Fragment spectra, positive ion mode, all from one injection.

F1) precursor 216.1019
69.0341:49[C4H5O+] 80.0630:5 91.0547:43[C7H7+] 103.0546:32[C8H7+] 106.0654:12[C7H8N+] 114.0549:7[C5H8NO2+] 118.0653:48[C8H8N+ loss of C5H6O2] 120.0810:96[C8H10N+ loss of C5H4O2] 143.0853:5[C11H11+ loss of C2H3NO2] 145.1010:8[C11H13+ loss of C2HNO2] 146.0599:50[C9H8NO+ loss of C4H6O] 146.0963:8[C10H12N+ loss of C3H2O2] 170.0958:26 171.0806:6[C12H11O+ loss of CH3NO] 188.0692:4 188.1076:25[C12H14NO+ loss of CO] 198.0916:22[C13H12NO+ loss of H2O] 216.1021:100[C13H14NO2+ (precursor)]
-> Composition C13H14NO2+; not identified further. Observed at 147 s.

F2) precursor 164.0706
64.9671:2 70.9957:18 79.0548:4[C6H7+ loss of C3H3NO2] 80.0498:3 91.0548:36[C7H7+ loss of C2H3NO2] 93.0702:8[C7H9+ loss of C2HNO2] 94.0403:6 103.0544:7[C8H7+ loss of CH3NO2] 105.0703:100[C8H9+ loss of CHNO2] 108.0446:3 108.0810:3 118.0656:12[C8H8N+ loss of CH2O2] 120.0810:88[C8H10N+ loss of CO2] 121.0515:3 122.0602:2 122.0968:27 136.0617:20 136.0755:6[C8H10NO+ loss of CO] 146.0599:12[C9H8NO+ loss of H2O] 164.0708:52[C9H10NO2+ (precursor)]
-> Composition C9H10NO2+; not identified further. Observed at 143 s.

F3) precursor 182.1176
55.0549:3 57.0342:2 69.0341:2 69.0705:35[C5H9+] 70.0659:2 70.9957:5 86.0604:9[C4H8NO+ loss of C6H8O] 86.0972:1 91.0545:2 98.0604:5[C5H8NO+ loss of C5H8O] 108.0450:2 108.0811:4 114.0552:100[C5H8NO2+ loss of C5H8] 116.9671:3 119.0493:2 123.0442:3 126.0553:5[C6H8NO2+ loss of C4H8] 136.0756:11[C8H10NO+ loss of C2H6O] 139.9822:5 140.0707:5[C7H10NO2+ loss of C3H6] 144.0653:3 154.0511:2 164.0164:41 164.0706:3 165.0548:3 182.1175:19[C10H16NO2+ (precursor)]
-> Composition C10H16NO2+; not identified further. Observed at 143 s.
Possible structures for C10H15NO2 [M+H]+ (probability): 3-methyl-1-(3-methylbut-2-enyl)pyrrolidine-2,5-dione, CC(C)=CCN1C(=O)CC(C)C1=O 0.13; 3-methyl-1-pent-2-enylpyrrolidine-2,5-dione, CCC=CCN1C(=O)CC(C)C1=O 0.07; 1-pent-4-enylpiperidine-2,6-dione, C=CCCCN1C(=O)CCCC1=O 0.05; none of these 0.75

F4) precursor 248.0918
57.0163:5 60.9439:5 76.0546:4 91.0545:9[C7H7+] 101.0236:9[C4H5O3+] 103.0545:14[C8H7+] 107.0501:6[C7H7O+] 120.0810:45[C8H10N+] 121.0649:5[C8H9O+] 121.8446:5 131.0495:8[C9H7O+] 148.0748:6 156.0815:7[C11H10N+ loss of C2H4O4] 160.0745:8 174.0911:17[C11H12NO+ loss of C2H2O3] 176.0675:5 176.8746:5 184.0762:19[C12H10NO+ loss of CH2O2 + H2O] 188.0703:11[C11H10NO2+ loss of C2H4O2] 202.0861:100[C12H12NO2+ loss of CH2O2] 206.0814:17[C11H12NO3+ loss of C2H2O] 220.0604:6[C11H10NO4+ loss of C2H4] 220.0966:8[C12H14NO3+ loss of CO] 224.2614:9 224.2846:13 225.0427:8 230.0805:27 248.0915:55[C13H14NO4+ (precursor)]
-> Composition C13H14NO4+; not identified further. Observed at 130 s.

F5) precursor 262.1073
69.0342:13[C4H5O+] 70.0656:3 87.0443:3 91.0547:32[C7H7+] 98.0604:56[C5H8NO+] 103.0546:12[C8H7+] 107.0493:6[C7H7O+] 115.0392:9[C5H7O3+] 116.0709:17[C5H10NO2+] 118.0653:8[C8H8N+] 120.0811:93[C8H10N+] 121.0645:7[C8H9O+] 131.0493:10[C9H7O+] 144.0656:66[C6H10NO3+] 145.1012:3 146.0600:13[C9H8NO+] 170.0960:7[C12H12N+ loss of C2H4O4] 172.0755:38[C11H10NO+ loss of C3H6O3] 188.1070:11[C12H14NO+ loss of C2H2O3] 198.0912:16[C13H12NO+ loss of CH2O2 + H2O] 214.0858:4 216.0769:4 216.1019:100[C13H14NO2+ loss of CH2O2] 216.1263:3 226.0872:4 234.1116:6 244.0974:13[C14H14NO3+ loss of H2O] 262.1068:17[C14H16NO4+ (precursor)]
-> Composition C14H16NO4+; not identified further. Likely class: Carboxylic acids and derivatives. Observed at 140 s.

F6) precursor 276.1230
61.0290:3 103.0542:4 120.0808:10[C8H10N+] 121.0651:3 146.0594:3 156.0792:4 158.0325:3 160.0752:4[C10H10NO+] 174.0915:4 184.0752:4[C12H10NO+ loss of C3H8O3] 186.0914:100[C12H12NO+ loss of C3H6O3] 198.0905:6 202.0861:17[C12H12NO2+ loss of C3H6O2] 212.1070:17[C14H14NO+ loss of CH2O2 + H2O] 216.0662:4 216.1018:4[C13H14NO2+ loss of C2H4O2] 228.1016:7[C14H14NO2+ loss of CH4O2] 230.0808:8[C13H12NO3+ loss of C2H6O] 230.1167:7 240.1012:8 248.1275:6 258.0825:3 258.1125:15[C15H16NO3+ loss of H2O] 276.1226:42[C15H18NO4+ (precursor)]
-> Composition C15H18NO4+; not identified further. Observed at 146 s.

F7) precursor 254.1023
55.0549:14[C4H7+] 72.0814:8[C4H10N+] 83.0498:8[C5H7O+] 120.0807:5[C8H10N+] 124.0758:8[C7H10NO+] 132.0808:10[C9H10N+] 134.0965:3 138.0549:25[C7H8NO2+] 140.0454:4 148.0767:5[C9H10NO+] 154.0498:5[C7H8NO3+] 162.0913:12[C10H12NO+ loss of C2H4O4] 166.0502:8[C8H8NO3+ loss of C4H8O2] 166.0862:9[C9H12NO2+ loss of C3H4O3] 166.1230:6[C10H16NO+ loss of C2O4] 180.1018:42[C10H14NO2+ loss of C2H2O3] 190.0859:25[C11H12NO2+ loss of CH2O2 + H2O] 192.0648:4 194.0813:12[C10H12NO3+ loss of C2H4O2] 197.0913:4 208.0631:4 208.0965:100[C11H14NO3+ loss of CH2O2] 208.1311:4 212.0915:9[C10H14NO4+ loss of C2H2O] 224.2730:6 226.1071:5[C11H16NO4+ loss of CO] 236.0916:11[C12H14NO4+ loss of H2O] 254.1031:11[C12H16NO5+ (precursor)]
-> Ion C12H16NO5+, likely [M+H]+ of C12H15NO5; structure open. Observed at 143 s.

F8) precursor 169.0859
53.0395:1 57.0343:1 67.0550:2 70.0657:1 71.0496:4[C4H7O+ loss of C5H6O2] 79.0548:1 81.0340:100[C5H5O+ loss of C4H8O2] 81.0704:4 85.0655:1 91.0545:1 95.0857:1 109.1015:1 111.0443:2 123.0442:17[C7H7O2+ loss of C2H6O] 123.0807:10[C8H11O+ loss of CH2O2] 124.1124:3 125.1074:2 126.1279:1 139.0387:1 151.0391:5 151.0753:83[C9H11O2+ loss of H2O] 169.0863:15[C9H13O3+ (precursor)]
-> Ion C9H13O3+, likely [M+H]+ of C9H12O3; structure open. Observed at 138 s.
Possible structures for C9H12O3 [M+H]+ (probability): Furfuryl butyrate, CCCC(=O)OCc1ccco1 0.34; none of these 0.66

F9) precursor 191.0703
57.0341:5[C3H5O+] 69.0340:8[C4H5O+] 79.0548:12[C6H7+] 81.0341:11[C5H5O+] 91.0547:20[C7H7+] 95.0494:14[C6H7O+ loss of C5H4O2] 97.0288:55[C5H5O2+ loss of C6H6O] 105.0702:19[C8H9+ loss of C3H2O3] 107.0495:41[C7H7O+ loss of C4H4O2] 109.0287:28[C6H5O2+ loss of C5H6O] 115.0545:34[C9H7+ loss of C2H4O3] 116.9662:7 117.0701:48[C9H9+ loss of C2H2O3] 120.0809:6 121.0286:21[C7H5O2+ loss of C4H6O] 121.0650:13[C8H9O+ loss of C3H2O2] 125.0235:34[C6H5O3+ loss of C5H6] 132.0565:5 133.0647:15[C9H9O+ loss of C2H2O2] 135.0804:7[C9H11O+ loss of C2O2] 139.9820:13 145.0649:100[C10H9O+ loss of CH2O2] 160.0519:30[C10H8O2+•] 161.0597:28[C10H9O2+ loss of CH2O] 163.0754:11[C10H11O2+ loss of CO] 167.9769:14 173.0595:29[C11H9O2+ loss of H2O] 191.0700:66[C11H11O3+ (precursor)]
-> Composition C11H11O3+; not identified further. Observed at 134 s.

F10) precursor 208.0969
55.0550:25[C4H7+] 69.0342:5[C4H5O+] 72.0817:6[C4H10N+] 83.0496:8[C5H7O+] 91.0547:4[C7H7+] 106.0656:14[C7H8N+] 108.0446:8[C6H6NO+] 117.0700:6[C9H9+ loss of C2H5NO3] 118.1037:5 120.0810:20[C8H10N+ loss of C3H4O3] 121.0653:22[C8H9O+ loss of C3H5NO2] 134.0965:81[C9H12N+ loss of C2H2O3] 138.0536:4 138.0915:6[C8H12NO+ loss of C3H2O2] 144.0807:5[C10H10N+ loss of CH2O2 + H2O] 148.0758:9[C9H10NO+ loss of C2H4O2] 162.0551:15[C9H8NO2+ loss of C2H6O] 162.0915:100[C10H12NO+ loss of CH2O2] 166.0871:8[C9H12NO2+ loss of C2H2O] 178.0576:6 180.1019:52[C10H14NO2+ loss of CO] 180.1381:7 190.0866:22[C11H12NO2+ loss of H2O] 190.1038:5 208.0968:57[C11H14NO3+ (precursor)]
-> Composition C11H14NO3+; not identified further. Observed at 145 s.

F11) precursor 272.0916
80.0501:5[C5H6N+] 107.0495:1 120.0447:2 123.0443:2 131.0493:4[C9H7O+] 133.0647:1 138.0550:2 147.0442:1 165.0551:1 180.0808:3 181.0648:20[C13H9O+ loss of C2H5NO3] 183.0676:4 184.0760:2 196.0757:4[C13H10NO+ loss of C2H4O3] 198.0914:100[C13H12NO+ loss of C2H2O3] 200.1068:2 209.0599:2 216.1016:1 226.0862:43[C14H12NO2+ loss of CH2O2] 244.0968:86[C14H14NO3+ loss of CO] 272.0921:1[C15H14NO4+ (precursor)]
-> Composition C15H14NO4+; not identified further. Likely class: Carboxylic acids and derivatives. Observed at 130 s.
Possible structures for C15H13NO4 [M+H]+ (probability): O=Cc1ccc2n1C(Cc1ccc(O)cc1)C(=O)OC2 0.10; none of these 0.90

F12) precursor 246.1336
69.0705:12[C5H9+] 73.0653:1[C4H9O+] 86.0604:2[C4H8NO+] 86.0969:100[C5H12N+] 87.0446:14[C4H7O2+] 114.0552:41[C5H8NO2+] 115.0392:25[C5H7O3+] 115.0755:2[C6H11O2+] 126.0550:1[C6H8NO2+] 132.1020:16[C6H14NO2+] 140.0708:1[C7H10NO2+] 182.1175:31[C10H16NO2+ loss of CH2O2 + H2O] 200.1279:8[C10H18NO3+ loss of CH2O2] 218.7905:1 228.1230:8[C11H18NO4+ loss of H2O]
-> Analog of 2-(3-carboxypropanoylamino)-3-methylpentanoic acid (CCC(C)C(NC(=O)CCC(=O)O)C(=O)O); mass difference +14.0157, +CH2. That gives C11H19NO5 ([M+H]+). Suggests one more CH2 (methylated form or homolog). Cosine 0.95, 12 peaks. Observed at 143 s.

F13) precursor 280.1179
69.0705:1 70.0657:1 91.0547:31[C7H7+] 98.0604:43[C5H8NO+] 116.0708:10[C5H10NO2+] 120.0811:3 144.0655:100[C6H10NO3+] 148.0395:1 149.0426:2 162.0761:11[C6H12NO4+] 166.0694:1 206.1371:3 216.1021:1 234.1332:4
-> Ion C14H18NO5+, likely [M+H]+ of C14H17NO5; structure open. Likely class: Carboxylic acids and derivatives. Observed at 144 s.
Possible structures for C14H17NO5 [M+H]+ (probability): 2-[(2-phenylacetyl)amino]hexanedioic acid, O=C(O)CCCC(NC(=O)Cc1ccccc1)C(=O)O 0.16; 5-[[(1S)-1-carboxy-2-phenylethyl]amino]-5-oxopentanoic acid, O=C(O)CCCC(=O)NC(Cc1ccccc1)C(=O)O 0.03; none of these 0.81

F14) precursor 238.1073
55.9351:1 69.0342:1 79.0547:2 95.0494:2 97.0654:3 103.0543:2 105.0703:4 114.0555:1 120.0810:100[C8H10N+] 124.0757:4 125.0599:9[C7H9O2+] 136.0761:2 149.0593:1 150.0913:2 152.0706:5[C8H10NO2+ loss of C4H6O2] 164.1074:1 166.0864:6[C9H12NO2+ loss of C3H4O2] 174.0916:2 178.0864:4 189.0222:1 192.0708:1 192.1019:41[C11H14NO2+ loss of CH2O2] 210.1121:1 219.9088:6 220.0972:14[C12H14NO3+ loss of H2O] 236.0295:1 238.1051:6
-> Ion C12H16NO4+, likely [M+H]+ of C12H15NO4; structure open. Likely class: Carboxylic acids and derivatives. Observed at 141 s.
Possible structures for C12H15NO4 [M+H]+ (probability): N-lactoyl-phenylalanine, CC(O)C(=O)NC(Cc1ccccc1)C(=O)O 0.27; none of these 0.73

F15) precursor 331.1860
55.0548:4[C4H7+] 72.0814:100[C4H10N+] 84.0447:4 86.0969:26[C5H12N+] 87.0443:2 90.0556:13[C3H8NO2+] 100.0400:1 101.0235:5[C4H5O3+] 102.0552:4 115.0392:12[C5H7O3+] 118.0864:7[C5H12NO2+] 126.0548:2 130.0498:4[C5H8NO3+] 132.1018:2 148.0605:3 154.0496:2 156.1017:3 168.1021:13[C9H14NO2+] 186.1125:31[C9H16NO3+] 196.0969:9[C10H14NO3+] 197.0980:1 214.1073:13[C10H16NO4+] 220.8554:1 268.8693:1 313.1110:2
-> Ion C15H27N2O6+, likely [M+H]+ of C15H26N2O6; structure open. Likely class: Carboxylic acids and derivatives. Observed at 136 s.

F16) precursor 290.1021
68.0501:12[C4H6N+] 107.0495:10[C7H7O+] 119.0493:6[C8H7O+] 123.0441:11[C7H7O2+] 131.0493:6[C9H7O+] 142.0503:7[C6H8NO3+] 146.0964:6[C10H12N+] 147.0442:10[C9H7O2+] 164.0704:30[C9H10NO2+] 165.0548:13[C9H9O3+] 172.0755:6[C11H10NO+] 176.0703:6[C10H10NO2+] 177.0787:7[C10H11NO2+•] 184.0748:5 186.0913:25[C12H12NO+] 190.0858:27[C11H12NO2+] 198.0916:15[C13H12NO+ loss of C2H4O4] 202.0867:6[C12H12NO2+ loss of C3H4O3] 216.0658:12[C12H10NO3+ loss of C3H6O2] 219.0889:7[C12H13NO3+•] 219.8414:25 226.0857:10 232.0962:28 244.0968:26[C14H14NO3+ loss of CH2O2] 248.0928:10[C13H14NO4+ loss of C2H2O] 262.1077:10[C14H16NO4+ loss of CO] 272.0913:9 290.1019:100[C15H16NO5+ (precursor)]
-> Composition C15H16NO5+; not identified further. Observed at 136 s.

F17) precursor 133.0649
79.0547:21[C6H7+ loss of C3H2O] 88.0221:55 91.0546:10[C7H7+ loss of C2H2O] 95.0492:6[C6H7O+ loss of C3H2] 103.0550:13[C8H7+ loss of CH2O] 105.0702:100[C8H9+ loss of CO] 115.0541:5[C9H7+ loss of H2O] 133.0649:61[C9H9O+ (precursor)]
-> Composition C9H9O+; not identified further. Observed at 133 s.

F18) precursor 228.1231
55.0549:2 61.0113:6 69.0341:2 69.0705:30[C5H9+] 73.0654:3 74.0243:3 86.0606:5[C4H8NO+] 86.0969:31[C5H12N+] 87.0445:2 97.0654:2 98.0606:2 112.0758:1 114.0552:100[C5H8NO2+] 115.0391:6[C5H7O3+] 115.0756:3 126.0549:3 130.0865:2 140.0706:4 144.0654:2 182.1175:33[C10H16NO2+ loss of CH2O2] 200.1285:1 228.1239:3[C11H18NO4+ (precursor)]
-> Composition C11H18NO4+; not identified further. Likely class: Carboxylic acids and derivatives. Observed at 143 s.

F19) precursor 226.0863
69.0706:1 80.0499:1 112.0397:4[C5H6NO2+] 120.0450:1 124.0395:3[C6H6NO2+] 131.0492:9[C9H7O+ loss of C5H5NO] 153.0701:2 157.0650:2[C11H9O+ loss of C3H3NO] 162.0912:2 165.0790:1 166.0857:4 168.0803:1 180.0807:10[C13H10N+ loss of CH2O2] 180.1017:8 181.0647:47[C13H9O+ loss of CH3NO] 183.0675:15 196.0759:3[C13H10NO+ loss of CH2O] 197.0837:4 198.0585:1 198.0914:30[C13H12NO+ loss of CO] 203.0187:2 208.0761:2[C14H10NO+ loss of H2O] 208.0965:17 209.0597:6[C14H9O2+ loss of NH3] 211.0626:2 220.1496:4 224.0709:3 226.0861:100[C14H12NO2+ (precursor)]
-> Composition C14H12NO2+; not identified further. Observed at 129 s.

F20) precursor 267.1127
57.0341:1 69.0705:1 86.0969:1 98.0603:1 126.0551:2 144.0657:1 154.0501:1 166.0497:1 169.0762:4[C11H9N2+ loss of C5H6O2] 185.0710:16[C11H9N2O+ loss of C5H6O] 193.0761:2 203.0702:1 206.0837:2 207.0916:5[C14H11N2+ loss of C2H4O2] 211.0865:20[C13H11N2O+ loss of C3H4O] 213.0660:4[C12H9N2O2+ loss of C4H6] 221.1089:2 222.1116:1 223.0865:62[C14H11N2O+ loss of C2H4O] 249.1020:18[C16H13N2O+ loss of H2O] 267.1126:100[C16H15N2O2+ (precursor)]
-> Composition C16H15N2O2+; not identified further. Observed at 141 s.

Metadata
The study covers: Botrytis cinerea, Bacillus subtilis
Mass spectrometer: Q Exactive HF
Preparation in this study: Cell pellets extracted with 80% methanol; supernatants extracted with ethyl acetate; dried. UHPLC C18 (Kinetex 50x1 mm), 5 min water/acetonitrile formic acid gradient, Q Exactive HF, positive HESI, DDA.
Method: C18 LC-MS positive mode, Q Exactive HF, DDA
Data set: Botrytis-Bacillus - Interaction
MassIVE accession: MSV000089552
